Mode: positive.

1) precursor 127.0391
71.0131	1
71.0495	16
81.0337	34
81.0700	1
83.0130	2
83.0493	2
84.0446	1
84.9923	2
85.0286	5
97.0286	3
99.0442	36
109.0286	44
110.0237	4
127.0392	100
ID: Assigned ions: 109.0286 C6H5O2+, 99.0442 C5H7O2+, 97.0286 C5H5O2+, 85.0286 C4H5O2+, 81.0337 C5H5O+, 71.0495 C4H7O+. Composition C6H7O3+; not identified further. Retention time: 167 s.

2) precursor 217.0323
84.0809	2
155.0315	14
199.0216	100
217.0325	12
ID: Fragment formulas: 199.0216 C6H8NaO6+, 155.0315 C5H8NaO4+. Likely formula C6H10O7 ([M+Na]+, ion C6H10NaO7+). Retention time: 168 s.
Structure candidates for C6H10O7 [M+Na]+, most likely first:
  0.22 2,3,4,5-tetrahydroxy-6-oxohexanoic acid, O=CC(O)C(O)C(O)C(O)C(=O)O
  0.06 Glucuronic acid, O=C(O)C1OC(O)C(O)C(O)C1O
  0.04 2,3,4-trihydroxy-5-(hydroxymethyl)oxolane-2-carboxylic acid, O=C(O)C1(O)OC(CO)C(O)C1O
  0.68 none of these

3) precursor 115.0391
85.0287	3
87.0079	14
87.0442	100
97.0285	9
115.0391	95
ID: Fragment formulas: 97.0285 C5H5O2+, 87.0442 C4H7O2+, 87.0079 C3H3O3+. Composition C5H7O3+; not identified further. Retention time: 168 s.

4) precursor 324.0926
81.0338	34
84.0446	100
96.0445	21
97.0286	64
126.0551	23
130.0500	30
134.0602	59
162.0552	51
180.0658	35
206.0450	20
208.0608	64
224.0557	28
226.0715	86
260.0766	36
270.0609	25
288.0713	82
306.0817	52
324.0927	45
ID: Assigned ions: 288.0713 C11H14NO8+, 226.0715 C10H12NO5+, 97.0286 C5H5O2+, 84.0446 C4H6NO+. Likely formula C11H17NO10 ([M+H]+, ion C11H18NO10+). Retention time: 171 s.
Structure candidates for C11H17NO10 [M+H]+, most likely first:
  0.12 O=C(O)CCC(NC(=O)C1OC(O)C(O)C(O)C1O)C(=O)O (in silico)
  0.06 O=C(O)C(CCNC(=O)C1OC(O)C(O)C(O)C1O)C(=O)O
  0.82 none of these

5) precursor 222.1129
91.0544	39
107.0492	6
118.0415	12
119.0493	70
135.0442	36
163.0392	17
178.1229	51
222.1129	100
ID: Assigned ions: 178.1229 C11H16NO+, 119.0493 C8H7O+, 91.0544 C7H7+. Composition C12H16NO3+; not identified further. Retention time: 171 s.

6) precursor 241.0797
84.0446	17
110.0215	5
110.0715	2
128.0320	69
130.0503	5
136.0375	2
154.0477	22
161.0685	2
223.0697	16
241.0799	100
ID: Likely formula C8H14N2O5 ([M+Na]+, ion C8H14N2NaO5+). This ion alone may not settle the call. Retention time: 172 s.

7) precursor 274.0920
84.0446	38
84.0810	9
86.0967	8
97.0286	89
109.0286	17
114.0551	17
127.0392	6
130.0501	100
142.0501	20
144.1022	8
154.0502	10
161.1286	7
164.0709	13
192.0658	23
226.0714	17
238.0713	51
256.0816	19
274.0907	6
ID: Fragments: 238.0713 C11H12NO5+, 130.0501 C5H8NO3+, 97.0286 C5H5O2+, 84.0446 C4H6NO+. Composition C11H16NO7+; not identified further. Class: Carboxylic acids and derivatives. Retention time: 172 s.
Structure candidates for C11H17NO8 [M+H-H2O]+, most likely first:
  0.12 N-Fructosyl pyroglutamate, O=C(O)C1CCC(=O)N1CC1(O)OC(CO)C(O)C1O
  0.07 O=C(O)C1CCC(=O)N1CC1(O)OCC(O)C(O)C1O
  0.04 O=C(CN1C(=O)CCC1C(=O)O)C(O)C(O)C(O)CO
  0.77 none of these

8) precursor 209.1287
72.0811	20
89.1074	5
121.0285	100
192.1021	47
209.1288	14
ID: Main product ions: 192.1021 C11H14NO2+, 121.0285 C7H5O2+, 89.1074 C4H13N2+, 72.0811 C4H10N+. Composition C11H17N2O2+; not identified further. Retention time: 172 s.

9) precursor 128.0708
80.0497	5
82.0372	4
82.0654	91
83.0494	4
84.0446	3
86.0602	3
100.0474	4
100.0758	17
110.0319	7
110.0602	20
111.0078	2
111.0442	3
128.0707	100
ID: Peaks explained: 110.0602 C6H8NO+, 100.0758 C5H10NO+, 82.0654 C5H8N+. Composition C6H10NO2+; not identified further. Retention time: 174 s.

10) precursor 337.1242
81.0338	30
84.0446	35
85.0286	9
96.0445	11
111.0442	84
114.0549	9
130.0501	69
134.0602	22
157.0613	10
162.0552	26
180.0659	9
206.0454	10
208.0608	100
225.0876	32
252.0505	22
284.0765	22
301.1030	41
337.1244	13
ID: Assigned ions: 301.1030 C12H17N2O7+, 208.0608 C10H10NO4+, 130.0501 C5H8NO3+, 111.0442 C6H7O2+. Likely formula C12H20N2O9 ([M+H]+, ion C12H21N2O9+). Class: Carboxylic acids and derivatives. Retention time: 174 s.

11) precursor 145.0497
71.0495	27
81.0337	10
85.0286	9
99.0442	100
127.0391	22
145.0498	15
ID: Peaks explained: 127.0391 C6H7O3+, 99.0442 C5H7O2+, 85.0286 C4H5O2+, 81.0337 C5H5O+, 71.0495 C4H7O+. Composition C6H9O4+; not identified further. Retention time: 176 s.

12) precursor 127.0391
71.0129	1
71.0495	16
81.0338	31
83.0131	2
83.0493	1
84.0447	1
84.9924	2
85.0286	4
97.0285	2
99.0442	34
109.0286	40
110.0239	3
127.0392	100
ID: Composition C6H7O3+; not identified further. Retention time: 176 s.

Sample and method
Species: Solanum lycopersicum
Mass spectrometer: Q Exactive
Preparation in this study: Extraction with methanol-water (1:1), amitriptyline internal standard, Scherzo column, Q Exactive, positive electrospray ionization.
Extract: methanol-water (1:1)
Method: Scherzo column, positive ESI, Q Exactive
Material: Skin
Dataset: Tomato Endophyte Positive Mode
